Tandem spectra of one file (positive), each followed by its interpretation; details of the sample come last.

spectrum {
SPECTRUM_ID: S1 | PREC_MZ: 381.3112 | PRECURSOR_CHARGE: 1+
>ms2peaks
81.0706;5 C6H9+
83.0862;5 C6H11+
93.0704;4 C7H9+
95.0861;5 C7H11+
107.0858;3 C8H11+
109.1015;3 C8H13+
121.1013;2
126.0528;7
128.1074;7 C7H14NO+
135.1170;6 C10H15+
153.1275;4 C10H17O+
170.1542;9 C10H20NO+
182.0792;3
254.2479;55 C16H32NO+
279.2057;2
345.2914;3 C22H37N2O+
363.3005;62 C22H39N2O2+
381.3112;100 C22H41N2O3+ precursor
}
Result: Best ion formula, uncertain: C22H41N2O3+. (p = 0.75). RT 8.2 min.

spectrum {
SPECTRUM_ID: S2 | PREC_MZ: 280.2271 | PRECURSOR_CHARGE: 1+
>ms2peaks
79.0549;2 C6H7+
80.9483;1
81.0706;4 C6H9+
83.0864;1 C6H11+
91.0547;2 C7H7+
93.0703;3 C7H9+
95.0860;2 C7H11+
98.0967;1
105.0703;2 C8H9+
107.0858;2 C8H11+
109.1015;1 C8H13+
119.0858;2 C9H11+
121.1012;4 C9H13+
131.0858;1 C10H11+
133.1014;2 C10H13+
135.1170;5 C10H15+
145.1013;2 C11H13+
147.1169;8 C11H15+
149.1325;2 C11H17+
157.1014;1
159.1172;1
161.1325;2 C12H17+
163.1117;2 C11H15O+
165.1274;1
171.1166;1
175.1130;1
192.1386;1
217.1947;1
219.0569;2
220.0612;3
227.1793;2 C17H23+
244.2056;3 C17H26N+
245.1896;2 C17H25O+
262.2164;20 C17H28NO+
263.2002;3
280.2271;100 C17H30NO2+ precursor
}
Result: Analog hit: rosiptor | C=C1CCC2C(CN)C(C3(C)CCC(O)CC3CO)CCC12C | [M+H]+ | delta -42.0470 | -C3H6. Ion C17H30NO2+, neutral C17H29NO2. The scaffold is a hypothesis. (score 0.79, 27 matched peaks). RT 8.3 min.

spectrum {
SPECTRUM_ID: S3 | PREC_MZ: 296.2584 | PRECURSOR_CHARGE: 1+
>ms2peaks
79.0550;31 C6H7+
81.0705;87 C6H9+
83.0861;42 C6H11+
91.0548;17 C7H7+
93.0705;53 C7H9+
95.0860;86 C7H11+
97.0651;15 C6H9O+
97.1015;20 C7H13+
107.0858;48 C8H11+
109.1015;69 C8H13+
121.1015;72 C9H13+
123.1170;23 C9H15+
127.1119;59 C8H15O+
133.0647;21 C9H9O+
133.1012;15 C10H13+
134.0681;22
135.1169;83 C10H15+
137.0958;15 C9H13O+
137.1325;19 C10H17+
139.0755;17 C8H11O2+
147.0914;13
147.1168;22 C11H15+
149.1326;37 C11H17+
151.1480;14 C11H19+
163.1119;14
163.1480;15 C12H19+
167.1430;19 C11H19O+
169.1227;19 C10H17O2+
177.1641;13 C13H21+
195.1382;23 C12H19O2+
233.2256;42
243.2104;40 C18H27+
261.2213;58 C18H29O+
264.1953;15
279.2316;100 C18H31O2+
296.2577;23 C18H34NO2+ precursor
}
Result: Ion formula C18H34NO2+; adduct and structure open. (p = 1.00). RT 8.3 min.

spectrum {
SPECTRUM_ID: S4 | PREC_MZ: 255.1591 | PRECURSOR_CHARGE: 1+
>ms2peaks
81.0705;4 C6H9+
95.0859;7 C7H11+
107.0860;5 C8H11+
109.1015;21 C8H13+
111.0808;5 C7H11O+
123.0807;3
123.1170;3
125.0963;5 C8H13O+
135.0805;5 C9H11O+
135.1171;5 C10H15+
137.0964;8 C9H13O+
139.0754;16 C8H11O2+
149.1325;15 C11H17+
151.1483;14 C11H19+
167.1428;10 C11H19O+
175.1483;4
177.1271;3
191.1429;4 C13H19O+
193.1590;5 C13H21O+
195.1380;100 C12H19O2+
255.1599;7 C14H23O4+ precursor
}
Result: Ion formula C14H23O4+; adduct and structure open. (p = 0.99). RT 8.3 min.

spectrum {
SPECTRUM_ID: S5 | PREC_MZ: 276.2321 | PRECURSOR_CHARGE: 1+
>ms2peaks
79.0549;22 C6H7+
81.0705;30 C6H9+
91.0548;28 C7H7+
93.0704;50 C7H9+
95.0861;28 C7H11+
105.0703;36 C8H9+
107.0860;33 C8H11+
109.1015;19 C8H13+
119.0859;50 C9H11+
121.1015;43 C9H13+
131.0861;20 C10H11+
133.1013;45 C10H13+
135.1170;48 C10H15+
145.1014;16 C11H13+
147.1170;48 C11H15+
149.0965;9 C10H13O+
149.1325;30 C11H17+
157.1017;20
159.1171;22 C12H15+
161.1328;73 C12H17+
163.1483;23 C12H19+
171.1168;25
173.1329;15 C13H17+
175.1118;11 C12H15O+
175.1482;71 C13H19+
177.1275;14 C12H17O+
185.1324;23
189.1277;12 C13H17O+
199.1485;14 C15H19+
203.1434;10 C14H19O+
215.1799;10 C16H23+
217.1950;49 C16H25+
231.2104;18 C17H27+
241.1954;66 C18H25+
259.2057;100 C18H27O+
276.2321;77 C18H30NO+ precursor
}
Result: Ion formula C18H30NO+; adduct and structure open. (p = 0.98). RT 8.4 min.

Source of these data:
Source given for the study: environmental samples
MS platform: Q Exactive
Preparation in this study: XAD resin in situ extraction of marine sediment; methanol elution; LC-MS/MS on Q Exactive.
Extract: XAD resin in situ extraction
Material: marine sediment
Project: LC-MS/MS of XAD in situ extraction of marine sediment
Keywords: XAD resine, Marine sediment, LC-MS/MS
MassIVE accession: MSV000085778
